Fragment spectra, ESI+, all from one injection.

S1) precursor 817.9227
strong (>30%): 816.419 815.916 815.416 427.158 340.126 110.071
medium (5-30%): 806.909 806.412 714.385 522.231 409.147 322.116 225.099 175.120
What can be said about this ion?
Unknown. Eluted at 273 s.

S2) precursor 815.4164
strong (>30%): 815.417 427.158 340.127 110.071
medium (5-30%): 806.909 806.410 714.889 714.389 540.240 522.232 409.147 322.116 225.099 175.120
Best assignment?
No annotation. Eluted at 274 s.

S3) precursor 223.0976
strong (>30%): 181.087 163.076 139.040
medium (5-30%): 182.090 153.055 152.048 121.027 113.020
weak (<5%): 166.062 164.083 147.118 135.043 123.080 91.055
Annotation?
The ion is C12H15O4+. Likely class: Fatty Acyls. Eluted at 314 s.
Candidates for C12H16O5 [M+H-H2O]+, with the chance of each: CMPF, CCCc1oc(CCC(=O)O)c(C(=O)O)c1C (0.30) | none of these (0.70)
Assigned peaks: 139.040 C7H7O3+ (C5H8O lost) | 152.048 C8H8O3+• | 153.055 C8H9O3+ (C4H6O lost) | 163.076 C10H11O2+ (C2H4O2 lost) | 181.087 C10H13O3+ (C2H2O lost)

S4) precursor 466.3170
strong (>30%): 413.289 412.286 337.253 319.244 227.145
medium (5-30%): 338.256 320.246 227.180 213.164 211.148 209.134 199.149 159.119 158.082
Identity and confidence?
Level 3: C26H43NO6 | [M+H]+ | glycocholic acid or isomer | CC(CCC(O)=NCC(=O)O)C1CCC2C3C(O)CC4CC(O)CCC4(C)C3CC(O)C12C Could also be glycohyocholic acid (CC(CCC(=O)NCC(=O)O)C1CCC2C3C(O)C(O)C4CC(O)CCC4(C)C3CCC12C). Eluted at 320 s.
Assigned peaks: 158.082 C7H12NO3+ | 199.149 C15H19+ | 209.134 C16H17+ | 211.148 C16H19+ | 213.164 C16H21+ | 227.145 C16H19O+ | 227.180 C17H23+ | 319.244 C24H31+ | 337.253 C24H33O+ | 412.286 C26H38NO3+ (3 H2O lost)

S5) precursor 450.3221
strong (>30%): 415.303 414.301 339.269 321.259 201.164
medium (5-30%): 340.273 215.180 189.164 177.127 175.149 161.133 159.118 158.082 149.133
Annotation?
[M+H]+, C26H43NO5, CC(CCC(=O)NCC(=O)O)C1CCC2C3C(O)CC4CC(O)CCC4(C)C3CCC12C, Glycoursodeoxycholic acid [level 2] Ambiguous: glycodeoxycholic acid (CC(CCC(=O)NCC(=O)O)C1CCC2C3CCC4CC(O)CCC4(C)C3CC(O)C12C) fits too. Eluted at 351 s.
Assigned peaks: 149.133 C11H17+ | 158.082 C7H12NO3+ | 159.118 C12H15+ | 161.133 C12H17+ | 175.149 C13H19+ | 177.127 C12H17O+ | 189.164 C14H21+ | 201.164 C15H21+ | 215.180 C16H23+ | 321.259 C24H33+ | 339.269 C24H35O+ | 414.301 C26H40NO3+ (2 H2O lost)

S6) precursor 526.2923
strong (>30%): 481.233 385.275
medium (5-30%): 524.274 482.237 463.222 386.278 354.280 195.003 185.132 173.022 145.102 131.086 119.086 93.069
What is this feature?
[M+H]+ of LPE 22:6, C27H44NO7P (rule-based lipid annotation). The chain is known only by its carbons and double bonds. Eluted at 407 s.
Assigned peaks: 93.069 C7H9+ | 119.086 C9H11+ | 131.086 C10H11+ | 145.102 C11H13+ | 173.022 C3H10O6P+ | 185.132 C14H17+ | 354.280 C24H36NO+ | 385.275 C25H37O3+

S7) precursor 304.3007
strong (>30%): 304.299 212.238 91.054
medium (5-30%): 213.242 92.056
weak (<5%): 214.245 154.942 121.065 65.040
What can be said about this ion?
[M]+ of C21H38N: Benzododecinium, CCCCCCCCCCCC[N+](C)(C)Cc1ccccc1, or an isomer much like it. Likely class: Benzene and substituted derivatives. Eluted at 411 s.
Candidates for C21H38N [M]+, with the chance of each: Benzododecinium, CCCCCCCCCCCC[N+](C)(C)Cc1ccccc1 (0.96) | none of these (0.04)
Assigned peaks: 91.054 C7H7+ | 212.238 C14H30N+ (C7H8 lost) | 304.299 C21H38N+ (precursor)

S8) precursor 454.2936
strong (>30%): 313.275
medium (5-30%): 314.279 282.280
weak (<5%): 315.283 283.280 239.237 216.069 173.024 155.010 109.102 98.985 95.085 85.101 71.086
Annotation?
Fragments are those of a lysophosphatidylethanolamine. Mass fits LPE 16:0, C21H44NO7P, as [M+H]+. Eluted at 418 s.
Assigned peaks: 282.280 C18H36NO+ | 313.275 C19H37O3+

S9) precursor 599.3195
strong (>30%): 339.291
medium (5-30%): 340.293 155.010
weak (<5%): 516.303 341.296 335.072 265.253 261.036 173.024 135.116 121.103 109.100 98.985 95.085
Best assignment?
Likely formula C27H51O12P ([M+H]+, ion C27H52O12P+). Eluted at 421 s.
Assigned peaks: 155.010 C3H8O5P+ | 265.253 C18H33O+ | 339.291 C21H39O3+

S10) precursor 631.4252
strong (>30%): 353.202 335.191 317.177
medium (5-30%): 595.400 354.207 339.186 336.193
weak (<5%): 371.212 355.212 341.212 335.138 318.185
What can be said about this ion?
No annotation. Eluted at 426 s.

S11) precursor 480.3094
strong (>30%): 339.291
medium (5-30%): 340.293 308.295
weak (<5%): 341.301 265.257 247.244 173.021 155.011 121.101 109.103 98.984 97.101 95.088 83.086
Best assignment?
LPE 18:1, C23H46NO7P, [M+H]+; lysophosphatidylethanolamine by its class-specific fragments. Eluted at 428 s.
Assigned peaks: 155.011 C3H8O5P+ | 308.295 C20H38NO+ | 339.291 C21H39O3+

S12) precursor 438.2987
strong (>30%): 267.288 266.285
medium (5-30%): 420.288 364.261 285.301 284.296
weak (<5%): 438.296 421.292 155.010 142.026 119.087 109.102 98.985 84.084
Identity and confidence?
Likely formula C21H44NO6P ([M+H]+, ion C21H45NO6P+). Likely class: Glycerophospholipids. Eluted at 428 s.
Assigned peaks: 155.010 C3H8O5P+ | 266.285 C18H36N+ | 284.296 C18H38NO+ | 364.261 C18H39NO4P+ (C3H6O2 lost) | 420.288 C21H43NO5P+ (H2O lost) | 438.296 C21H45NO6P+ (precursor)

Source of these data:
Organism: Homo sapiens
Mass spectrometer: maXis
Material: blood plasma
Method: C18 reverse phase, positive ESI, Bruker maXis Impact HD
Extract: ethanol-water (9:1)
Clinical group: depression
Data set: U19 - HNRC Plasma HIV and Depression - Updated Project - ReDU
